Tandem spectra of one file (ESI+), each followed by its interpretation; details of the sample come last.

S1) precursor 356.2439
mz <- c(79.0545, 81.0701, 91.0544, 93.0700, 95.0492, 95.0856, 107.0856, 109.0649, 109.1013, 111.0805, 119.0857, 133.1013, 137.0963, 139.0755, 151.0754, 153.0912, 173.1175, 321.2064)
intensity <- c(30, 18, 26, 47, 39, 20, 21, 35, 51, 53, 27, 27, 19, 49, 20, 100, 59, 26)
Likely formula C19H30O5 ([M+NH4]+, ion C19H34NO5+). Estimated probability 0.99. RT = 11.9 min.
Annotated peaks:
- 321.2064 C19H29O4+
- 173.1175 C9H17O3+
- 153.0912 C9H13O2+
- 151.0754 C9H11O2+
- 139.0755 C8H11O2+
- 137.0963 C9H13O+
- 133.1013 C10H13+
- 119.0857 C9H11+
- 111.0805 C7H11O+
- 109.1013 C8H13+
- 109.0649 C7H9O+
- 107.0856 C8H11+
- 95.0856 C7H11+
- 95.0492 C6H7O+
- 93.0700 C7H9+
- 91.0544 C7H7+
- 81.0701 C6H9+
- 79.0545 C6H7+

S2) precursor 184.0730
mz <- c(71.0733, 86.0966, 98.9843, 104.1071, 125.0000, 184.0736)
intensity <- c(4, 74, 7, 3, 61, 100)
Composition C5H15NO4P+; not identified further. Possibly formed in the source. Estimated probability 1.00. RT = 12.0 min.
Annotated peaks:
- 184.0736 precursor
- 125.0000 C2H6O4P+
- 98.9843 H4O4P+
- 86.0966 C5H12N+

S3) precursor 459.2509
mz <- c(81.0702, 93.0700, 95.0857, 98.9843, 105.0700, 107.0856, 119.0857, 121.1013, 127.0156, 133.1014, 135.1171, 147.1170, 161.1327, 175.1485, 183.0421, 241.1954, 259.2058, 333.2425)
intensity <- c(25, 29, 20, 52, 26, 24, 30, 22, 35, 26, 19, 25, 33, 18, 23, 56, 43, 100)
Likely formula C23H39O7P ([M+H]+, ion C23H40O7P+). Estimated probability 0.93. RT = 12.2 min.
Annotated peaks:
- 333.2425 C21H33O3+
- 259.2058 C18H27O+
- 241.1954 C18H25+
- 183.0421 C5H12O5P+
- 175.1485 C13H19+
- 161.1327 C12H17+
- 147.1170 C11H15+
- 135.1171 C10H15+
- 133.1014 C10H13+
- 127.0156 C2H8O4P+
- 121.1013 C9H13+
- 119.0857 C9H11+
- 107.0856 C8H11+
- 105.0700 C8H9+
- 98.9843 H4O4P+
- 95.0857 C7H11+
- 93.0700 C7H9+
- 81.0702 C6H9+
Structure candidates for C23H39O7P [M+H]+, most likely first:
- CCC=CCC=CCC=CCC=CCCCCC(=O)OCC(O)COP(=O)(O)OCC (in silico), p=0.15
- CCC=CCC=CCC=CCC=CCCCCC(=O)OC(CO)COP(=O)(O)OCC (in silico), p=0.03
- something else, p=0.82

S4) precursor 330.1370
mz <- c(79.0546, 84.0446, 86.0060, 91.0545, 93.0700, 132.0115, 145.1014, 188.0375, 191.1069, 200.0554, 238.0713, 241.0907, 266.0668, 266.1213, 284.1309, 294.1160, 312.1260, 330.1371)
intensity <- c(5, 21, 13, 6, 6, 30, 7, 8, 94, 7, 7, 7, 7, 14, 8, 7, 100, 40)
Composition C15H24NO5S+; not identified further. Estimated probability 0.99. RT = 12.3 min.
Annotated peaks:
- 330.1371 precursor
- 312.1260 C15H22NO4S+
- 294.1160 C15H20NO3S+
- 284.1309 C14H22NO3S+
- 266.1213 C14H20NO2S+
- 241.0907 C12H17O3S+
- 238.0713 C11H12NO5+
- 200.0554 C8H10NO5+
- 191.1069 C12H15O2+
- 188.0375 C7H10NO3S+
- 145.1014 C11H13+
- 132.0115 C4H6NO2S+
- 93.0700 C7H9+
- 91.0545 C7H7+
- 86.0060 C3H4NS+
- 84.0446 C4H6NO+
- 79.0546 C6H7+

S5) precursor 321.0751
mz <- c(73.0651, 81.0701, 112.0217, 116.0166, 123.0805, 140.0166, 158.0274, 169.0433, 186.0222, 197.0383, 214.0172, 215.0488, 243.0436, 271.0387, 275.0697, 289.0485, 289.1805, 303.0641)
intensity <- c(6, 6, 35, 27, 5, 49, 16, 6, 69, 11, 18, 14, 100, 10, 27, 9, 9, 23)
Likely formula C11H16N2O7S ([M+H]+, ion C11H17N2O7S+). Estimated probability 0.96. RT = 12.4 min.
Annotated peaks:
- 303.0641 C11H15N2O6S+
- 289.0485 C10H13N2O6S+
- 275.0697 C10H15N2O5S+
- 271.0387 C10H11N2O5S+
- 243.0436 C9H11N2O4S+
- 215.0488 C8H11N2O3S+
- 214.0172 C8H8NO4S+
- 197.0383 C8H9N2O2S+
- 186.0222 C7H8NO3S+
- 169.0433 C7H9N2OS+
- 158.0274 C6H8NO2S+
- 140.0166 C6H6NOS+
- 123.0805 C8H11O+
- 116.0166 C4H6NOS+
- 112.0217 C5H6NS+
- 81.0701 C6H9+
- 73.0651 C4H9O+

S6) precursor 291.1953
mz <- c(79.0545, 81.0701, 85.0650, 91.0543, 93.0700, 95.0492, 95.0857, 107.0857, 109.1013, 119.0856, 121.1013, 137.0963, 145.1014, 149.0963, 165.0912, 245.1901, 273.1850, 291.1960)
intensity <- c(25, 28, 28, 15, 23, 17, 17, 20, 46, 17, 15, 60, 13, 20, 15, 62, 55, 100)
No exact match. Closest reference: FA 18:4;O ([M+H-H2O]+ 275.2006), shifted by +15.9949 (+O). (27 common, 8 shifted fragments) That gives C18H27O3+. Treat the relationship as a lead only. RT = 12.7 min.
Annotated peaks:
- 291.1960 precursor
- 273.1850 C18H25O2+
- 245.1901 C17H25O+
- 165.0912 C10H13O2+
- 149.0963 C10H13O+
- 145.1014 C11H13+
- 137.0963 C9H13O+
- 121.1013 C9H13+
- 119.0856 C9H11+
- 109.1013 C8H13+
- 107.0857 C8H11+
- 95.0857 C7H11+
- 95.0492 C6H7O+
- 93.0700 C7H9+
- 91.0543 C7H7+
- 85.0650 C5H9O+
- 81.0701 C6H9+
- 79.0545 C6H7+

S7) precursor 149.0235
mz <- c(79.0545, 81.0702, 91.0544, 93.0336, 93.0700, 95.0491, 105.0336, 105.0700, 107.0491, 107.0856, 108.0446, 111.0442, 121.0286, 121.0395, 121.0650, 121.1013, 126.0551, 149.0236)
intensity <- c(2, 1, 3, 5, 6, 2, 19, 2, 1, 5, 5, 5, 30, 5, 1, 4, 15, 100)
Composition C8H5O3+; not identified further. Possibly formed in the source. Estimated probability 1.00. RT = 12.9 min.
Annotated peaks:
- 149.0236 precursor
- 121.0286 C7H5O2+
- 105.0336 C7H5O+
- 93.0336 C6H5O+

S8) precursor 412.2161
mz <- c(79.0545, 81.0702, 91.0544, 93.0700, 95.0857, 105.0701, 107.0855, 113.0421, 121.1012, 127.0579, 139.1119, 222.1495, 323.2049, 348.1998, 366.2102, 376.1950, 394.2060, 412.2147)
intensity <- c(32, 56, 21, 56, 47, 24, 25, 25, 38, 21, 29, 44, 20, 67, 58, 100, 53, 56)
Composition C21H34NO5S+; not identified further. Estimated probability 0.94. RT = 12.9 min.
Annotated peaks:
- 412.2147 precursor
- 394.2060 C21H32NO4S+
- 376.1950 C21H30NO3S+
- 366.2102 C20H32NO3S+
- 348.1998 C20H30NO2S+
- 323.2049 C19H31O2S+
- 222.1495 C13H20NO2+
- 139.1119 C9H15O+
- 127.0579 C7H11S+
- 121.1012 C9H13+
- 113.0421 C6H9S+
- 107.0855 C8H11+
- 105.0701 C8H9+
- 95.0857 C7H11+
- 93.0700 C7H9+
- 91.0544 C7H7+
- 81.0702 C6H9+
- 79.0545 C6H7+

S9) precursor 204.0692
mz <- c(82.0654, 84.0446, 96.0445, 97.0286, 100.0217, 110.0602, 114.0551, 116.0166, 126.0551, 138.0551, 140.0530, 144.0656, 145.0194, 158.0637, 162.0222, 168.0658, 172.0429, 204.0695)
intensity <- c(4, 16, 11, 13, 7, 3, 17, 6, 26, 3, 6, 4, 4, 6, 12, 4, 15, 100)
Composition C8H14NO3S+; not identified further. Estimated probability 0.95. RT = 12.9 min.
Annotated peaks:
- 204.0695 precursor
- 172.0429 C7H10NO2S+
- 168.0658 C8H10NO3+
- 162.0222 C5H8NO3S+
- 158.0637 C7H12NOS+
- 144.0656 C6H10NO3+
- 140.0530 C7H10NS+
- 138.0551 C7H8NO2+
- 126.0551 C6H8NO2+
- 116.0166 C4H6NOS+
- 114.0551 C5H8NO2+
- 110.0602 C6H8NO+
- 100.0217 C4H6NS+
- 97.0286 C5H5O2+
- 96.0445 C5H6NO+
- 84.0446 C4H6NO+
- 82.0654 C5H8N+

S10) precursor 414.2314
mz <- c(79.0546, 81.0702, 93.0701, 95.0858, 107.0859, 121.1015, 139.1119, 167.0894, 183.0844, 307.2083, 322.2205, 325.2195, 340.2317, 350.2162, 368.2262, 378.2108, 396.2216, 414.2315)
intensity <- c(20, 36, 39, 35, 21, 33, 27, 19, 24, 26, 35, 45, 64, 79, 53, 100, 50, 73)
Composition C21H36NO5S+; not identified further. Estimated probability 0.98. RT = 13.4 min.
Annotated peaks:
- 414.2315 precursor
- 396.2216 C21H34NO4S+
- 378.2108 C21H32NO3S+
- 368.2262 C20H34NO3S+
- 350.2162 C20H32NO2S+
- 340.2317 C19H34NO2S+
- 325.2195 C19H33O2S+
- 322.2205 C19H32NOS+
- 307.2083 C19H31OS+
- 183.0844 C10H15OS+
- 167.0894 C10H15S+
- 139.1119 C9H15O+
- 121.1015 C9H13+
- 107.0859 C8H11+
- 95.0858 C7H11+
- 93.0701 C7H9+
- 81.0702 C6H9+
- 79.0546 C6H7+

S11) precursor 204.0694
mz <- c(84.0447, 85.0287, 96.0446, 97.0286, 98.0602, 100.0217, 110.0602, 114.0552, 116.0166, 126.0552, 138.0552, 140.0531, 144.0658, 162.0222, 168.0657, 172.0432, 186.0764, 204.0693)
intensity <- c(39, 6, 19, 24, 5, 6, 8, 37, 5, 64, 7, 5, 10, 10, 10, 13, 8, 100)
Composition C8H14NO3S+; not identified further. Estimated probability 0.95. RT = 13.7 min.
Annotated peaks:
- 204.0693 precursor
- 172.0432 C7H10NO2S+
- 168.0657 C8H10NO3+
- 162.0222 C5H8NO3S+
- 144.0658 C6H10NO3+
- 140.0531 C7H10NS+
- 138.0552 C7H8NO2+
- 126.0552 C6H8NO2+
- 116.0166 C4H6NOS+
- 114.0552 C5H8NO2+
- 110.0602 C6H8NO+
- 100.0217 C4H6NS+
- 98.0602 C5H8NO+
- 97.0286 C5H5O2+
- 96.0446 C5H6NO+
- 85.0287 C4H5O2+
- 84.0447 C4H6NO+

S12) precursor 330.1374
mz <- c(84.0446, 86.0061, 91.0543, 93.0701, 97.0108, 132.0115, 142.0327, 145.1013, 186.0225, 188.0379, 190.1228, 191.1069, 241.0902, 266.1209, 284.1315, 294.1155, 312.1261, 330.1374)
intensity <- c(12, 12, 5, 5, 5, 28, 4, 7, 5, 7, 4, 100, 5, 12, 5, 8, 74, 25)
Composition C15H24NO5S+; not identified further. Estimated probability 0.99. RT = 13.9 min.
Annotated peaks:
- 330.1374 precursor
- 312.1261 C15H22NO4S+
- 294.1155 C15H20NO3S+
- 284.1315 C14H22NO3S+
- 266.1209 C14H20NO2S+
- 241.0902 C12H17O3S+
- 191.1069 C12H15O2+
- 190.1228 C12H16NO+
- 188.0379 C7H10NO3S+
- 186.0225 C7H8NO3S+
- 145.1013 C11H13+
- 142.0327 C6H8NOS+
- 132.0115 C4H6NO2S+
- 97.0108 C5H5S+
- 93.0701 C7H9+
- 91.0543 C7H7+
- 86.0061 C3H4NS+
- 84.0446 C4H6NO+

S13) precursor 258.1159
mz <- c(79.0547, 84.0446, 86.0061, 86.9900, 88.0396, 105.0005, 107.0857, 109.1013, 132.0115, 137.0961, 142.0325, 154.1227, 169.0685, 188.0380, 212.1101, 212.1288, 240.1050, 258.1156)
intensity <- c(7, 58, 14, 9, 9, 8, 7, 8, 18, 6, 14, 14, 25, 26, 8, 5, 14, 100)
Composition C12H20NO3S+; not identified further. Estimated probability 0.91. RT = 14.0 min.
Annotated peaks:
- 258.1156 precursor
- 240.1050 C12H18NO2S+
- 212.1288 C11H18NO3+
- 212.1101 C11H18NOS+
- 188.0380 C7H10NO3S+
- 169.0685 C9H13OS+
- 154.1227 C9H16NO+
- 142.0325 C6H8NOS+
- 137.0961 C9H13O+
- 132.0115 C4H6NO2S+
- 109.1013 C8H13+
- 107.0857 C8H11+
- 105.0005 C3H5O2S+
- 88.0396 C3H6NO2+
- 86.9900 C3H3OS+
- 86.0061 C3H4NS+
- 84.0446 C4H6NO+
- 79.0547 C6H7+

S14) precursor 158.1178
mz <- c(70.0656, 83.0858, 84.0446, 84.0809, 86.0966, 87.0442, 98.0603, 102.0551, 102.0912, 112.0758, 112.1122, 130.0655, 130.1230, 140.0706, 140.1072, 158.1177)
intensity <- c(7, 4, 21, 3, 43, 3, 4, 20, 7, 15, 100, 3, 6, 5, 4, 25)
Likely formula C8H15NO2 ([M+H]+, ion C8H16NO2+). Estimated probability 0.84. RT = 14.0 min.
Annotated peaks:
- 158.1177 precursor
- 130.1230 C7H16NO+
- 112.1122 C7H14N+
- 112.0758 C6H10NO+
- 102.0912 C5H12NO+
- 102.0551 C4H8NO2+
- 86.0966 C5H12N+
- 84.0446 C4H6NO+
- 70.0656 C4H8N+
Structure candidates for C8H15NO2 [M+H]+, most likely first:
- 2-(ethenylamino)-4-methylpentanoic acid, C=CNC(CC(C)C)C(=O)O, p=0.12
- 2-methyl-4-(2-methylpropyl)-1,3-oxazolidin-5-one, CC(C)CC1NC(C)OC1=O, p=0.04
- something else, p=0.84

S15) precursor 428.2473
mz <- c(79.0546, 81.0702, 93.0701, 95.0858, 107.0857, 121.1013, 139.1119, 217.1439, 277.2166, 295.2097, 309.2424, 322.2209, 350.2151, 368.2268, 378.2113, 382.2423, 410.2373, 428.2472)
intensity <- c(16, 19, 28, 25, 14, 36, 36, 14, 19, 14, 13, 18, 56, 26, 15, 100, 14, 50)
Best ion formula, uncertain: C22H38NO5S+. Estimated probability 0.60. RT = 14.2 min.
Annotated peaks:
- 428.2472 precursor
- 410.2373 C22H36NO4S+
- 382.2423 C21H36NO3S+
- 378.2113 C21H32NO3S+
- 368.2268 C20H34NO3S+
- 350.2151 C20H32NO2S+
- 322.2209 C19H32NOS+
- 309.2424 C19H33O3+
- 295.2097 C18H31OS+
- 277.2166 C18H29O2+
- 217.1439 C11H21O4+
- 139.1119 C9H15O+
- 121.1013 C9H13+
- 107.0857 C8H11+
- 95.0858 C7H11+
- 93.0701 C7H9+
- 81.0702 C6H9+
- 79.0546 C6H7+

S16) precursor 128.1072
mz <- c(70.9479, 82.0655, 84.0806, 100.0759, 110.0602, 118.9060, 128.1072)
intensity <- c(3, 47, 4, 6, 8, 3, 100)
Composition C7H14NO+; not identified further. Estimated probability 1.00. RT = 15.2 min.
Annotated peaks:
- 128.1072 precursor
- 100.0759 C5H10NO+
- 84.0806 C5H10N+
- 82.0655 C5H8N+

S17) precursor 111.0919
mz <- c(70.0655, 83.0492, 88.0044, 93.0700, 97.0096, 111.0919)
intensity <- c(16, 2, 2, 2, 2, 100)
Composition C6H11N2+; not identified further. Estimated probability 0.99. RT = 15.4 min.
Annotated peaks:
- 111.0919 precursor
- 70.0655 C4H8N+

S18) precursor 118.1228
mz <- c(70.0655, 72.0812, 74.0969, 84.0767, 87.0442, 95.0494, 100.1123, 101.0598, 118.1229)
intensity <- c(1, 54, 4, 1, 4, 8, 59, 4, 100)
Likely formula C6H15NO ([M+H]+, ion C6H16NO+). Estimated probability 0.93. RT = 15.5 min.
Annotated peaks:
- 118.1229 precursor
- 100.1123 C6H14N+
- 74.0969 C4H12N+
- 72.0812 C4H10N+
Structure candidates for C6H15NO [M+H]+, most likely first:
- N,N-Diethylethanolamine, CCN(CC)CCO, p=0.36
- 3-(ethylamino)butan-2-ol, CCNC(C)C(C)O, p=0.07
- something else, p=0.57

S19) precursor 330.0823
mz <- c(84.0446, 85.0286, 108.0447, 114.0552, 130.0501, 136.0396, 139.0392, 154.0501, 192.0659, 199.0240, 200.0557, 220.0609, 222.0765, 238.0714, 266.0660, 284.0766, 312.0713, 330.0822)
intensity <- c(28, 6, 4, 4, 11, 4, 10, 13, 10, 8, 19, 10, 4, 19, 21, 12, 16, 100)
Composition C13H16NO9+; not identified further. Likely class: Carboxylic acids and derivatives. Estimated probability 1.00. RT = 15.5 min.
Annotated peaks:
- 330.0822 precursor
- 312.0713 C13H14NO8+
- 284.0766 C12H14NO7+
- 266.0660 C12H12NO6+
- 238.0714 C11H12NO5+
- 222.0765 C11H12NO4+
- 220.0609 C11H10NO4+
- 200.0557 C8H10NO5+
- 199.0240 C8H7O6+
- 192.0659 C10H10NO3+
- 154.0501 C7H8NO3+
- 139.0392 C7H7O3+
- 136.0396 C7H6NO2+
- 130.0501 C5H8NO3+
- 114.0552 C5H8NO2+
- 108.0447 C6H6NO+
- 85.0286 C4H5O2+
- 84.0446 C4H6NO+

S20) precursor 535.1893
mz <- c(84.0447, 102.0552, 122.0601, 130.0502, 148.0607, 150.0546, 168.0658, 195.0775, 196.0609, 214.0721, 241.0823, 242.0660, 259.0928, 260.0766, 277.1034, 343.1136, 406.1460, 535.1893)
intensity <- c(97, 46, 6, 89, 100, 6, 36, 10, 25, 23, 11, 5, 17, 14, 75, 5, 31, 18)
Likely formula C20H30N4O13 ([M+H]+, ion C20H31N4O13+). Estimated probability 0.98. RT = 15.6 min.
Annotated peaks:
- 535.1893 precursor
- 406.1460 C15H24N3O10+
- 343.1136 C14H19N2O8+
- 277.1034 C10H17N2O7+
- 260.0766 C10H14NO7+
- 259.0928 C10H15N2O6+
- 242.0660 C10H12NO6+
- 241.0823 C10H13N2O5+
- 214.0721 C9H12NO5+
- 196.0609 C9H10NO4+
- 195.0775 C9H11N2O3+
- 168.0658 C8H10NO3+
- 150.0546 C8H8NO2+
- 148.0607 C5H10NO4+
- 130.0502 C5H8NO3+
- 122.0601 C7H8NO+
- 102.0552 C4H8NO2+
- 84.0447 C4H6NO+
Structure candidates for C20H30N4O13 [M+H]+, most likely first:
- NC(CCC(=O)NC(CCC(=O)NC(CCC(=O)NC(CCC(=O)O)C(=O)O)C(=O)O)C(=O)O)C(=O)O (in silico), p=0.15
- NC(CCC(=O)NC(CCC(=O)NC(CCC(=O)O)C(=O)NC(CCC(=O)O)C(=O)O)C(=O)O)C(=O)O, p=0.14
- NC(CCC(=O)NC(CCC(=O)O)C(=O)NC(CCC(=O)NC(CCC(=O)O)C(=O)O)C(=O)O)C(=O)O, p=0.10
- something else, p=0.61

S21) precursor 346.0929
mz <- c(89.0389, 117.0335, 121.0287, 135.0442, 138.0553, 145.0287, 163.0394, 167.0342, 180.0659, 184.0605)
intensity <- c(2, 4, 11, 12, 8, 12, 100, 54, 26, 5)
Composition C17H16NO7+; not identified further. Estimated probability 0.96. RT = 15.6 min.
Annotated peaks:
- 184.0605 C8H10NO4+
- 180.0659 C9H10NO3+
- 167.0342 C8H7O4+
- 163.0394 C9H7O3+
- 145.0287 C9H5O2+
- 138.0553 C7H8NO2+
- 135.0442 C8H7O2+
- 121.0287 C7H5O2+

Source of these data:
Species: Solanum lycopersicum
MS platform: Q Exactive
Sample: method: Scherzo column, positive ESI, Q Exactive; extract: methanol-water (1:1); material: Seed
Dataset: Tomato Endophyte Positive Mode
Keywords: Tomato, Endophyte
Repository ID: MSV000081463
